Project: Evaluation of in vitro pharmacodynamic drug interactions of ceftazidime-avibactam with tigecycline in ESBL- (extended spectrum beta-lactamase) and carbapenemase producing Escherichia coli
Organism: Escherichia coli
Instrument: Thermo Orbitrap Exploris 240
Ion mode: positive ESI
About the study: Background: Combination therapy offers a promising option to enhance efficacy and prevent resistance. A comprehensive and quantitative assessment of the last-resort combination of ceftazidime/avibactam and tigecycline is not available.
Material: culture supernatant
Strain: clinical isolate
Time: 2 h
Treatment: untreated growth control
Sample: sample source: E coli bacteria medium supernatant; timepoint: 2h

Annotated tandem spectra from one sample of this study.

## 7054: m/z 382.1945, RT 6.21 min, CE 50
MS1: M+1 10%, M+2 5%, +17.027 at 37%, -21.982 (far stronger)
Dominant [> 50 %]: 110.0712 [C5H8N3+]. Major [20–50 %]: 269.1107 [C10H18N2NaO5+] 382.1950 [C16H29N3NaO6+ precursor]. Minor [5–20 %]: 83.0606 [C4H7N2+] 86.0965 [C5H12N+] 95.0601 [C5H7N2+] 154.0837 [C6H13NNaO2+] 166.0613 [C7H8N3O2+] 170.0425 [C5H9NNaO4+] 178.1343 [C10H16N3+] 223.1557 234.1239 251.1497 253.1519 [C11H22N2NaO3+] 269.1598 283.1270 [C11H20N2NaO5+ (loss of C5H9NO)]. Trace [≤ 5 %]: 93.0448 [C5H5N2+] 152.0311 [C5H7NNaO3+].
Identity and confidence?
Ion C16H29N3NaO6+, likely [M+Na]+ of C16H29N3O6; structure open.
Candidates for C16H29N3O6 [M+Na]+, with the chance of each: Ile-Val-Glu, CCC(C)C(N)C(=O)NC(C(=O)NC(CCC(=O)O)C(=O)O)C(C)C, p=14%; Leu-Val-Glu, CC(C)CC(N)C(=O)NC(C(=O)NC(CCC(=O)O)C(=O)O)C(C)C, p=9%; none of these, p=77%

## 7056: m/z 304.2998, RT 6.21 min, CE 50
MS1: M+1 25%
Dominant [> 50 %]: 91.0541 [C7H7+]. Major [20–50 %]: 58.0650 [C3H8N+] 212.2367 [C14H30N+ (loss of C7H8)] 304.2993 [C21H38N+ precursor]. Minor [5–20 %]: 74.0602 84.0809 [C5H10N+] 86.0965 [C5H12N+] 187.1438. Trace [≤ 5 %]: 70.0651.
Identity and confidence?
Composition C21H38N+; not identified further. Class: Benzene and substituted derivatives.

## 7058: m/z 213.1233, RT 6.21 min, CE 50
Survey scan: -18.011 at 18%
Dominant [> 50 %]: 70.0650 [C4H8N+]. Minor [5–20 %]: 58.0651 [C3H8N+] 72.0807 [C4H10N+] 86.0965 [C5H12N+] 116.0706 [C5H10NO2+ (loss of C5H7NO)] 213.1237 [C10H17N2O3+ precursor]. Trace [≤ 5 %]: 167.1183.
Identity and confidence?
Ion C10H17N2O3+, likely [M+H]+ of C10H16N2O3; structure open. Class: Carboxylic acids and derivatives.
Candidates for C10H16N2O3 [M+H]+, with the chance of each: Pro-Pro, O=C(O)C1CCCN1C(=O)C1CCCN1, p=55%; none of these, p=45%

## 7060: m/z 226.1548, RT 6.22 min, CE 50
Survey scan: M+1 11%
Dominant [> 50 %]: 125.0708 [C6H9N2O+] 209.1283 [C11H17N2O2+ (loss of NH3)]. Major [20–50 %]: 70.0650 [C4H8N+] 226.1549 [C11H20N3O2+ precursor]. Minor [5–20 %]: 84.0806 [C5H10N+] 112.0755 [C6H10NO+] 153.0657 [C7H9N2O2+ (loss of C4H11N)] 154.0736 [C7H10N2O2+•] 181.1335 [C10H17N2O+ (loss of CH3NO)].
Annotation?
Composition C11H20N3O2+; not identified further. Class: Carboxylic acids and derivatives.

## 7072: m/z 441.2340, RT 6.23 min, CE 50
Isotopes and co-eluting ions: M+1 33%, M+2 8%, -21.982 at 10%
Dominant [> 50 %]: 70.0651 [C4H8N+]. Minor [5–20 %]: 183.1494 [C10H19N2O+] 231.0971 [C9H15N2O5+] 245.1128 [C10H17N2O5+]. Trace [≤ 5 %]: 86.0965 169.1340.
Annotation?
Ion C20H33N4O7+, likely [M+H]+ of C20H32N4O7; structure open. Class: Polypeptides.
Candidates for C20H32N4O7 [M+H]+, with the chance of each: CC(C)C(NC(=O)C1CCCN1)C(=O)N1CCCC1C(=O)NC(CCC(=O)O)C(=O)O (in silico), p=16%; CC(C)C(N)C(=O)N1CCCC1C(=O)N1CCCC1C(=O)NC(CCC(=O)O)C(=O)O (in silico), p=3%; none of these, p=81%

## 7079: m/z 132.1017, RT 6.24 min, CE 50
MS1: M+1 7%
Dominant [> 50 %]: 86.0963 [C5H12N+ (loss of CH2O2)]. Minor [5–20 %]: 44.0494 [C2H6N+ (loss of C4H8O2)] 69.0698 [C5H9+ (loss of CH5NO2)]. Trace [≤ 5 %]: 61.0106.
What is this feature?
C6H13NO2, [M+H]+: Leucine or an isomer (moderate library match). CC(C)CC(N)C(=O)O Ambiguous: Norleucine (CCCCC(N)C(=O)O) fits too. Belongs to Carboxylic acids and derivatives.

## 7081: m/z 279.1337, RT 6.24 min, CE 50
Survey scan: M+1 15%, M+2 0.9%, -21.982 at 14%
Dominant [> 50 %]: 70.0650 [C4H8N+ pyrrolinium (proline/pyrrolidine immonium)] 116.0705 [C5H10NO2+ from *N1CCCC1C(=O)O] 136.0755 [C8H10NO+ tyrosine immonium]. Major [20–50 %]: 91.0541 [C7H7+ benzyl/tropylium] 119.0490 [C8H7O+]. Minor [5–20 %]: 120.0806. Trace [≤ 5 %]: 86.0963 [C5H12N+] 114.0548 [C5H8NO2+ from *N1CCCC1C(=O)O].
Which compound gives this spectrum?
Neutral formula C14H18N2O4 ([M+H]+); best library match tyrosyl-proline, SMILES NC(Cc1ccc(O)cc1)C(=O)N1CCCC1C(=O)O. Compound class: Organic acids and derivatives > Carboxylic acids and derivatives.

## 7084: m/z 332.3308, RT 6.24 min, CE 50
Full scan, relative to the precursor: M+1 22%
Dominant [> 50 %]: 91.0541 [C7H7+]. Major [20–50 %]: 58.0650 [C3H8N+] 240.2686 [C16H34N+ (loss of C7H8)] 332.3313 [C23H42N+ precursor]. Trace [≤ 5 %]: 86.0962 [C5H12N+].
What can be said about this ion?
Composition C23H42N+; not identified further. Class: Benzene and substituted derivatives.

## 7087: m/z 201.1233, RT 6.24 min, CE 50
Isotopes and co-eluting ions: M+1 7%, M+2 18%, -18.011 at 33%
Dominant [> 50 %]: 72.0806 [C4H10N+] 138.0910 [C8H12NO+ (loss of CH5NO2)]. Major [20–50 %]: 55.0542 [C4H7+] 84.0442 [C4H6NO+] 156.1022 [C8H14NO2+ (loss of CH3NO)]. Minor [5–20 %]: 56.0493 [C3H6N+] 68.0495 [C4H6N+] 70.0652 [C4H8N+] 74.0599 [C3H8NO+] 85.0289 [C4H5O2+] 93.0702 [C7H9+] 101.0712 [C4H9N2O+] 102.0550 [C4H8NO2+ (loss of C5H9NO)] 110.0963 [C7H12N+ (loss of C2H5NO3)] 139.1059 173.1295 183.0954 183.1135 [C9H15N2O2+ (loss of H2O)].
Best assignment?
Composition C9H17N2O3+; not identified further. Class: Carboxylic acids and derivatives.

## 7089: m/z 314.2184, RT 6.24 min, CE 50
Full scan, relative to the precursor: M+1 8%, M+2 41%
Dominant [> 50 %]: 70.0650 [C4H8N+] 112.1118 [C7H14N+]. Major [20–50 %]: 56.0496 [C3H6N+] 69.0698 [C5H9+] 86.0966 [C5H12N+] 98.0963 [C6H12N+] 314.2178 [C14H28N5O3+ precursor]. Minor [5–20 %]: 84.0806 [C5H10N+] 96.0810 [C6H10N+] 112.0869 [C5H10N3+] 116.0706 [C5H10NO2+] 141.1024 [C7H13N2O+] 142.0858 [C7H12NO2+] 158.0922 [C6H12N3O2+] 175.1190 [C6H15N4O2+] 184.1086 [C8H14N3O2+] 253.1649 [C12H21N4O2+ (loss of C2H7NO)] 297.1925 [C14H25N4O3+ (loss of NH3)].
Identity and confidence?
Ion C14H28N5O3+, likely [M+H]+ of C14H27N5O3; structure open. Class: Carboxylic acids and derivatives.

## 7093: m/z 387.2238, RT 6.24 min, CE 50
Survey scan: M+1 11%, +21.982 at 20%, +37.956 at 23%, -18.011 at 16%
Dominant [> 50 %]: 70.0650 [C4H8N+]. Minor [5–20 %]: 72.0807 [C4H10N+] 74.0601 [C3H8NO+] 84.0808 [C5H10N+] 173.1285 [C8H17N2O2+] 187.1084 [C8H15N2O3+]. Trace [≤ 5 %]: 127.0859 [C6H11N2O+] 127.9055 229.1549 [C11H21N2O3+].
Annotation?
Ion C17H31N4O6+, likely [M+H]+ of C17H30N4O6; structure open.
Candidates for C17H30N4O6 [M+H]+, with the chance of each: CC(NC(=O)C1CCCN1C(=O)C(NC(=O)C(N)C(C)O)C(C)C)C(=O)O (in silico), p=18%; CC(C)C(NC(=O)C(N)C(C)O)C(=O)N1CCCC1C(=O)N(C)CC(=O)O, p=6%; none of these, p=76%

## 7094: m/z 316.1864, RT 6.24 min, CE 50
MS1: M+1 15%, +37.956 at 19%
Dominant [> 50 %]: 70.0650 [C4H8N+]. Major [20–50 %]: 72.0807 [C4H10N+]. Minor [5–20 %]: 60.0442 [C2H6NO+] 69.0700 [C5H9+] 74.0601 [C3H8NO+] 84.0808 [C5H10N+] 86.0967 [C5H12N+] 116.0706 [C5H10NO2+] 142.1225 [C8H16NO+] 173.1282 [C8H17N2O2+]. Trace [≤ 5 %]: 112.0870 159.8747 203.1132 206.7555 281.3200.
Annotation?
Ion C14H26N3O5+, likely [M+H]+ of C14H25N3O5; structure open. Class: Carboxylic acids and derivatives.
Candidates for C14H25N3O5 [M+H]+, with the chance of each: Thr-Val-Pro, CC(C)C(NC(=O)C(N)C(C)O)C(=O)N1CCCC1C(=O)O, p=20%; none of these, p=80%

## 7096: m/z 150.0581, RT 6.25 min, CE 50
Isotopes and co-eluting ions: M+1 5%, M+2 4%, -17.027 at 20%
Dominant [> 50 %]: 56.0494 [C3H6N+ (loss of C2H6O2S)] 61.0105 [C2H5S+ (loss of C3H7NO2)]. Major [20–50 %]: 104.0527 [C4H10NS+ (loss of CH2O2)] 133.0316 [C5H9O2S+ (loss of NH3)]. Minor [5–20 %]: 74.0234 [C2H4NO2+ (loss of C3H8S)] 87.0263 [C4H7S+ (loss of CH5NO2)] 102.0549 [C4H8NO2+ (loss of CH4S)]. Trace [≤ 5 %]: 74.0601 [C3H8NO+ (loss of C2H4OS)] 85.0288 [C4H5O2+ (loss of CH7NS)].
Best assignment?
Neutral formula C5H11NO2S ([M+H]+); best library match Methionine, SMILES CSCCC(N)C(=O)O. Belongs to Carboxylic acids and derivatives.

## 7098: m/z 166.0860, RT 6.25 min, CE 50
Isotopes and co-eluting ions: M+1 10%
Dominant [> 50 %]: 120.0806 [C8H10N+ (loss of CH2O2)]. Minor [5–20 %]: 103.0540 [C8H7+ (loss of CH5NO2)].
Identity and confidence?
[M+H]+, C9H11NO2, NC(Cc1ccccc1)C(=O)O, Phenylalanine [level 2]. Class: Carboxylic acids and derivatives.

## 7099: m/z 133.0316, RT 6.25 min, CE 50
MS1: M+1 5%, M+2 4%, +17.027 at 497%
Dominant [> 50 %]: 61.0105 [C2H5S+ (loss of C3H4O2)] 87.0262 [C4H7S+ (loss of CH2O2)]. Major [20–50 %]: 44.9793 [CHS+ (loss of C4H8O2)] 133.0316 [C5H9O2S+ precursor]. Minor [5–20 %]: 53.0385 [C4H5+ (loss of CH4O2S)] 57.0334 [C3H5O+ (loss of C2H4OS)] 58.9949 [C2H3S+ (loss of C3H6O2)] 85.0105 [C4H5S+ (loss of CH4O2)] 85.0283 [C4H5O2+ (loss of CH4S)] 87.0996 105.0003 [C3H5O2S+ (loss of C2H4)]. Trace [≤ 5 %]: 46.9949 74.9897 [C2H3OS+ (loss of C3H6O)] 75.0261 [C3H7S+ (loss of C2H2O2)] 77.0055 [C2H5OS+ (loss of C3H4O)] 105.0366.
Which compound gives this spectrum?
Composition C5H9O2S+; not identified further.

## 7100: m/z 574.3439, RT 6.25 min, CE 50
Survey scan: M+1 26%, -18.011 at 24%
Dominant [> 50 %]: 86.0963 [C5H12N+]. Major [20–50 %]: 72.0806 [C4H10N+] 199.1799 [C11H23N2O+]. Minor [5–20 %]: 69.0699 [C5H9+] 70.0650 [C4H8N+] 74.0601 [C3H8NO+] 84.0443 [C4H6NO+] 116.0709 [C5H10NO2+] 148.0614 [C6H6N5+] 173.1287 [C8H17N2O2+] 201.1231 [C9H17N2O3+] 215.1395 [C10H19N2O3+] 227.1751 [C12H23N2O2+] 249.1084 [C9H17N2O6+]. Trace [≤ 5 %]: 141.0892 149.9040 187.1119 311.1429.
Annotation?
Composition C26H48N5O9+; not identified further.

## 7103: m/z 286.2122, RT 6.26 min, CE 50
Dominant [> 50 %]: 70.0650 [C4H8N+]. Minor [5–20 %]: 58.0650 [C3H8N+] 84.0806 [C5H10N+] 86.0963 [C5H12N+] 110.0963 [C7H12N+] 183.1489 [C10H19N2O+]. Trace [≤ 5 %]: 169.1334 173.1281.
Annotation?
Ion C14H28N3O3+, likely [M+H]+ of C14H27N3O3; structure open. Class: Carboxylic acids and derivatives.

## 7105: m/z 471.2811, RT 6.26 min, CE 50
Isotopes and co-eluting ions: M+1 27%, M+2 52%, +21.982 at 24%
Dominant [> 50 %]: 70.0650 [C4H8N+]. Major [20–50 %]: 86.0963 [C5H12N+] 308.1572. Minor [5–20 %]: 72.0808 [C4H10N+] 84.0809 [C5H10N+] 127.0871 [C6H11N2O+] 138.0523 183.1493 [C10H19N2O+] 211.1057 211.1449 [C11H19N2O2+] 358.1972 [C16H28N3O6+]. Trace [≤ 5 %]: 129.1024 [C6H13N2O+] 155.0812 [C7H11N2O2+] 261.1439 [C11H21N2O5+].
Which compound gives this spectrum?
Best ion formula, uncertain: C22H39N4O7+.

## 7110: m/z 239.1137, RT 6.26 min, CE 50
Dominant [> 50 %]: 98.0600 [C5H8NO+] 110.0712 [C5H8N3+] 122.0710 [C6H8N3+] 167.0929 [C7H11N4O+ (loss of C3H4O2)] 195.0873 [C8H11N4O2+ (loss of C2H4O)]. Major [20–50 %]: 70.0651 [C4H8N+] 82.0526 193.1082 [C9H13N4O+ (loss of CH2O2)] 221.1035 [C10H13N4O2+ (loss of H2O)] 239.1143 [C10H15N4O3+ precursor]. Minor [5–20 %]: 81.0452 [C4H5N2+] 120.0804 [C8H10N+] 125.0716 [C6H9N2O+] 148.0869 [C8H10N3+ (loss of C2H5NO3)] 150.0674 173.1824 178.0602 [C8H8N3O2+ (loss of C2H7NO)] 233.7560.
Identity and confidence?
Composition C10H15N4O3+; not identified further. Class: Carboxylic acids and derivatives. May be an in-source fragment.

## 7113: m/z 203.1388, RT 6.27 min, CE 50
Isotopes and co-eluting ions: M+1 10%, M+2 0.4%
Dominant [> 50 %]: 86.0963 [C5H12N+]. Minor [5–20 %]: 132.1016 [C6H14NO2+ (loss of C3H5NO)]. Trace [≤ 5 %]: 69.0698.
Best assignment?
Ion C9H19N2O3+, likely [M+H]+ of C9H18N2O3; structure open. Class: Carboxylic acids and derivatives.
Candidates for C9H18N2O3 [M+H]+, with the chance of each: Ala-Ile, CCC(C)C(NC(=O)C(C)N)C(=O)O, p=24%; Ala-Leu, CC(C)CC(NC(=O)C(C)N)C(=O)O, p=4%; none of these, p=72%

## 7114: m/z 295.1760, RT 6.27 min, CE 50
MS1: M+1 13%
Dominant [> 50 %]: 95.0602 [C5H7N2+] 110.0711 [C5H8N3+] 112.1119 [C7H14N+] 138.1024 [C7H12N3+]. Major [20–50 %]: 56.0494 [C3H6N+] 69.0698 [C5H9+] 109.0758 [C6H9N2+] 136.0867 [C7H10N3+] 156.0766 [C6H10N3O2+] 249.1711 [C13H21N4O+ (loss of CH2O2)]. Minor [5–20 %]: 70.0649 [C4H8N+] 86.0962 [C5H12N+] 119.0601 [C7H7N2+] 121.0759 [C7H9N2+] 147.0551 [C8H7N2O+] 182.0925 [C8H12N3O2+] 234.1235 [C12H16N3O2+ (loss of C2H7NO)] 295.1760 [C14H23N4O3+ precursor].
Annotation?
Ion C14H23N4O3+, likely [M+H]+ of C14H22N4O3; structure open. Class: Carboxylic acids and derivatives.

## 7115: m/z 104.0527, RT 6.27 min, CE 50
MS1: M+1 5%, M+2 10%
Dominant [> 50 %]: 56.0494 [C3H6N+ (loss of CH4S)] 61.0106 [C2H5S+ (loss of C2H5N)].
Best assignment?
Composition C4H10NS+; not identified further. May be an in-source fragment.

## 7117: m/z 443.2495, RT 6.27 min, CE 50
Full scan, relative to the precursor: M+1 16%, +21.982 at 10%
Dominant [> 50 %]: 70.0650 [C4H8N+]. Major [20–50 %]: 86.0963 [C5H12N+] 231.0976 [C9H15N2O5+]. Minor [5–20 %]: 72.0806 [C4H10N+]. Trace [≤ 5 %]: 98.0966 185.1643 [C10H21N2O+].
Which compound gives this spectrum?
Ion C20H35N4O7+, likely [M+H]+ of C20H34N4O7; structure open.
Candidates for C20H34N4O7 [M+H]+, with the chance of each: CCC(C)C(N)C(=O)NC(C(=O)N1CCCC1C(=O)NC(CC(=O)O)C(=O)O)C(C)C (in silico), p=8%; CCC(C)C(NC(=O)C(N)C(C)C)C(=O)N1CCCC1C(=O)NC(CC(=O)O)C(=O)O (in silico), p=3%; none of these, p=89%

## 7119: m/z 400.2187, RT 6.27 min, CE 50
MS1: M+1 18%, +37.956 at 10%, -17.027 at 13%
Dominant [> 50 %]: 70.0650 [C4H8N+]. Minor [5–20 %]: 72.0806 [C4H10N+] 127.0864 [C6H11N2O+] 141.1023 [C7H13N2O+] 155.0817 [C7H11N2O2+] 169.0975 [C8H13N2O2+] 244.1302. Trace [≤ 5 %]: 226.1188 [C10H16N3O3+] 301.1508.
Best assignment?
Ion C17H30N5O6+, likely [M+H]+ of C17H29N5O6; structure open. Class: Polypeptides.
Candidates for C17H29N5O6 [M+H]+, with the chance of each: CC(NC(=O)C1CCCN1C(=O)CNC(=O)C(N)C(C)C)C(=O)NCC(=O)O (in silico), p=20%; none of these, p=80%

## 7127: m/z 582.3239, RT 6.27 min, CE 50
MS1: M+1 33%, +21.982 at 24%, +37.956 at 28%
Dominant [> 50 %]: 70.0650 [C4H8N+]. Major [20–50 %]: 127.0865 [C6H11N2O+] 155.0815 [C7H11N2O2+]. Minor [5–20 %]: 72.0805 [C4H10N+] 169.1326 [C9H17N2O+] 254.1507 272.1610. Trace [≤ 5 %]: 181.1335 197.1288 236.1395 329.1813.
Annotation?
Ion C26H44N7O8+, likely [M+H]+ of C26H43N7O8; structure open.
Candidates for C26H43N7O8 [M+H]+, with the chance of each: CC(C)C(NC(=O)C1CCCN1C(=O)CN)C(=O)NCC(=O)N1CCCC1C(=O)NC(C(=O)NCC(=O)O)C(C)C (in silico), p=18%; none of these, p=82%

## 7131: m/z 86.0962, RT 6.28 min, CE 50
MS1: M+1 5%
Dominant [> 50 %]: 44.0494 [C2H6N+ (loss of C3H6)] 86.0963 [C5H12N+ precursor]. Major [20–50 %]: 41.0385 [C3H5+ (loss of C2H7N)] 43.0541 [C3H7+ (loss of C2H5N)] 69.0698 [C5H9+ (loss of NH3)]. Minor [5–20 %]: 42.0337 [C2H4N+ (loss of C3H8)] 57.0572.
What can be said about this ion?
Composition C5H12N+; not identified further.

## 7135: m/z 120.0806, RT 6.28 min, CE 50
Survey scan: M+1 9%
Dominant [> 50 %]: 120.0807 [C8H10N+ precursor]. Major [20–50 %]: 103.0541 [C8H7+ (loss of NH3)]. Minor [5–20 %]: 56.0494 [C3H6N+ (loss of C5H4)] 74.0599 91.0541 [C7H7+ (loss of CH3N)] 93.0698 [C7H9+ (loss of HCN)]. Trace [≤ 5 %]: 77.0384 [C6H5+ (loss of C2H5N)] 102.0545.
What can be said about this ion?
Composition C8H10N+; not identified further. May be an in-source fragment.

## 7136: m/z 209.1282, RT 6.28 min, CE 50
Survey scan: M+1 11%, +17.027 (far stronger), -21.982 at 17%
Dominant [> 50 %]: 70.0650 [C4H8N+] 125.0708 [C6H9N2O+ (loss of C5H8O)] 209.1283 [C11H17N2O2+ precursor]. Major [20–50 %]: 154.0734 [C7H10N2O2+•]. Minor [5–20 %]: 84.0806 [C5H10N+] 112.0757 [C6H10NO+ (loss of C5H7NO)] 181.1333 [C10H17N2O+ (loss of CO)]. Trace [≤ 5 %]: 84.0443 98.0597 [C5H8NO+] 153.0656 [C7H9N2O2+ (loss of C4H8)].
What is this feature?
Composition C11H17N2O2+; not identified further. Class: Carboxylic acids and derivatives.

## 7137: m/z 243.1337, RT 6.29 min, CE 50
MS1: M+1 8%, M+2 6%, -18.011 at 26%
Dominant [> 50 %]: 86.0963 [C5H12N+] 165.1023 [C9H13N2O+ (loss of C2H6O3)]. Major [20–50 %]: 70.0650 [C4H8N+] 84.0443 [C4H6NO+] 84.0808 [C5H10N+] 98.0601 [C5H8NO+] 98.0964 [C6H12N+] 136.0998 [C8H12N2+•] 195.1129 [C10H15N2O2+ (loss of CH4O2)] 207.1124 [C11H15N2O2+ (loss of 2 H2O)] 225.1228 [C11H17N2O3+ (loss of H2O)]. Minor [5–20 %]: 56.0493 [C3H6N+] 95.0606 [C5H7N2+] 102.0551 [C4H8NO2+] 126.0550 [C6H8NO2+] 149.1080 [C9H13N2+ (loss of C2H6O4)] 197.1292 [C10H17N2O2+ (loss of CH2O2)] 243.1342 [C11H19N2O4+ precursor].
Identity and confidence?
Composition C11H19N2O4+; not identified further.
